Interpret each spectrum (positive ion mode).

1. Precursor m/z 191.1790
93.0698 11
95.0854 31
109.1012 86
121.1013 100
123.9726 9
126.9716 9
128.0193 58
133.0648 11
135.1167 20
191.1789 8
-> The ion is C14H23+. Confidence 1.00. Eluted at 7.0 min.
Structure candidates for C14H24O [M+H-H2O]+, most likely first: 11% CC1(C)CCCC2(C)C(CO)=CCCC12 | 89% not listed
Peaks: 191.1789: C14H23+ (precursor) | 135.1167: C10H15+ | 121.1013: C9H13+ | 109.1012: C8H13+ | 95.0854: C7H11+ | 93.0698: C7H9+

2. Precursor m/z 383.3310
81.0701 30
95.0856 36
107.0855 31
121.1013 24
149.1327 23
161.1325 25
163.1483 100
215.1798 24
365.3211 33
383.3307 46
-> The ion is C27H43O+. Likely class: Steroids and steroid derivatives. Confidence 1.00. Eluted at 7.0 min.
Peaks: 383.3307: C27H43O+ (precursor) | 365.3211: C27H41+ | 215.1798: C16H23+ | 163.1483: C12H19+ | 161.1325: C12H17+ | 149.1327: C11H17+ | 121.1013: C9H13+ | 107.0855: C8H11+ | 95.0856: C7H11+ | 81.0701: C6H9+

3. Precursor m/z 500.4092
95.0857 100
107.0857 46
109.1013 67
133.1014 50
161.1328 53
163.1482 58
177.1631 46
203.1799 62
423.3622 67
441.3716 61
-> Best ion formula, uncertain: C32H54NO3+. Confidence 0.76. Eluted at 7.0 min.
Peaks: 441.3716: C30H49O2+ | 423.3622: C30H47O+ | 203.1799: C15H23+ | 177.1631: C13H21+ | 163.1482: C12H19+ | 161.1328: C12H17+ | 133.1014: C10H13+ | 109.1013: C8H13+ | 107.0857: C8H11+ | 95.0857: C7H11+

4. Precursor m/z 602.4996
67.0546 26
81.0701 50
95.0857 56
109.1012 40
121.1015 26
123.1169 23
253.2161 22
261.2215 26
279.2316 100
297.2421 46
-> Ion C34H68NO7+, likely [M+NH4]+ of C34H64O7; structure open. Confidence 0.92. Eluted at 7.1 min.
Peaks: 297.2421: C18H33O3+ | 279.2316: C18H31O2+ | 261.2215: C18H29O+ | 253.2161: C16H29O2+ | 123.1169: C9H15+ | 121.1015: C9H13+ | 109.1012: C8H13+ | 95.0857: C7H11+ | 81.0701: C6H9+ | 67.0546: C5H7+

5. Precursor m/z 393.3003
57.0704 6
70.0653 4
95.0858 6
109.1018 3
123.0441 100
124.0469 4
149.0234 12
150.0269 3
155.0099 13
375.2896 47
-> Ion C24H41O4+, likely [M+H]+ of C24H40O4; structure open. Confidence 0.93. Eluted at 7.1 min.
Structure candidates for C24H40O4 [M+H]+, most likely first: 7% O=C(O)CCCCCCCCCCCCCCCCCc1cc(O)cc(O)c1 (in silico) | 6% Dihydromerulinic acid A, CCCCCCCCCCCCCCCCCc1cc(O)cc(O)c1C(=O)O | 3% 18-(2,6-dihydroxyphenyl)octadecanoic acid, O=C(O)CCCCCCCCCCCCCCCCCc1c(O)cccc1O | 84% not listed
Peaks: 375.2896: C24H39O3+ | 149.0234: C8H5O3+ | 123.0441: C7H7O2+ | 95.0858: C7H11+ | 57.0704: C4H9+

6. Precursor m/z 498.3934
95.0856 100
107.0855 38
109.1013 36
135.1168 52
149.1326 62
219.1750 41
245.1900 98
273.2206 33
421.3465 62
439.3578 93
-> The ion is C32H52NO3+. Confidence 0.92. Eluted at 7.2 min.
Peaks: 439.3578: C30H47O2+ | 421.3465: C30H45O+ | 273.2206: C19H29O+ | 245.1900: C17H25O+ | 219.1750: C15H23O+ | 149.1326: C11H17+ | 135.1168: C10H15+ | 109.1013: C8H13+ | 107.0855: C8H11+ | 95.0856: C7H11+

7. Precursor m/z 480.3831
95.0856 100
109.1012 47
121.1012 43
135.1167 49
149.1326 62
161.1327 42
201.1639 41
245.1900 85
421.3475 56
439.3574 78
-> Best ion formula, uncertain: C32H50NO2+. Confidence 0.50. Eluted at 7.2 min.
Peaks: 439.3574: C30H47O2+ | 421.3475: C30H45O+ | 245.1900: C17H25O+ | 201.1639: C15H21+ | 161.1327: C12H17+ | 149.1326: C11H17+ | 135.1167: C10H15+ | 121.1012: C9H13+ | 109.1012: C8H13+ | 95.0856: C7H11+

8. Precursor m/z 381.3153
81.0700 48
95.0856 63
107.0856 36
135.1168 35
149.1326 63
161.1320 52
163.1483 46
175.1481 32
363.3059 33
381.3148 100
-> The ion is C27H41O+. Confidence 0.99. Eluted at 7.2 min.
Peaks: 381.3148: C27H41O+ (precursor) | 363.3059: C27H39+ | 175.1481: C13H19+ | 163.1483: C12H19+ | 161.1320: C12H17+ | 149.1326: C11H17+ | 135.1168: C10H15+ | 107.0856: C8H11+ | 95.0856: C7H11+ | 81.0700: C6H9+

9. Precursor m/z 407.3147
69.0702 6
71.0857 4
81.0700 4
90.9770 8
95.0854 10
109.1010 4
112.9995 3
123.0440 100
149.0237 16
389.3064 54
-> Ion C25H43O4+, likely [M+H]+ of C25H42O4; structure open. Confidence 0.95. Eluted at 7.4 min.
Peaks: 389.3064: C25H41O3+ | 149.0237: C8H5O3+ | 123.0440: C7H7O2+ | 95.0854: C7H11+ | 81.0700: C6H9+ | 69.0702: C5H9+

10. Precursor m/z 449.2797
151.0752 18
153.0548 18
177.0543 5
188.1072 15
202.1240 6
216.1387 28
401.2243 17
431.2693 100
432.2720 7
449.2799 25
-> The ion is C28H37N2O3+. Confidence 1.00. Eluted at 7.5 min.
Peaks: 449.2799: C28H37N2O3+ (precursor) | 431.2693: C28H35N2O2+ | 401.2243: C26H29N2O2+ | 216.1387: C14H18NO+ | 188.1072: C12H14NO+ | 177.0543: C10H9O3+ | 153.0548: C8H9O3+ | 151.0752: C9H11O2+

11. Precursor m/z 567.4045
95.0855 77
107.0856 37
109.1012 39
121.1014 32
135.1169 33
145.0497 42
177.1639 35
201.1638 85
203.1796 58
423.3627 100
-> The ion is C36H55O5+. Likely class: Prenol lipids. Confidence 0.97. Eluted at 7.5 min.
Peaks: 423.3627: C30H47O+ | 203.1796: C15H23+ | 201.1638: C15H21+ | 177.1639: C13H21+ | 145.0497: C6H9O4+ | 135.1169: C10H15+ | 121.1014: C9H13+ | 109.1012: C8H13+ | 107.0856: C8H11+ | 95.0855: C7H11+

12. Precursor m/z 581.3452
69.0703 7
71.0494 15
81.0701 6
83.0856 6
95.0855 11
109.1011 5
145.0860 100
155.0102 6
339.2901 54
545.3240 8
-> Ion C28H54O10P+, likely [M+H]+ of C28H53O10P; structure open. Likely class: Glycerophospholipids. Confidence 0.97. Eluted at 7.5 min.
Peaks: 545.3240: C28H50O8P+ | 339.2901: C21H39O3+ | 155.0102: C3H8O5P+ | 145.0860: C7H13O3+ | 109.1011: C8H13+ | 95.0855: C7H11+ | 83.0856: C6H11+ | 81.0701: C6H9+ | 71.0494: C4H7O+ | 69.0703: C5H9+
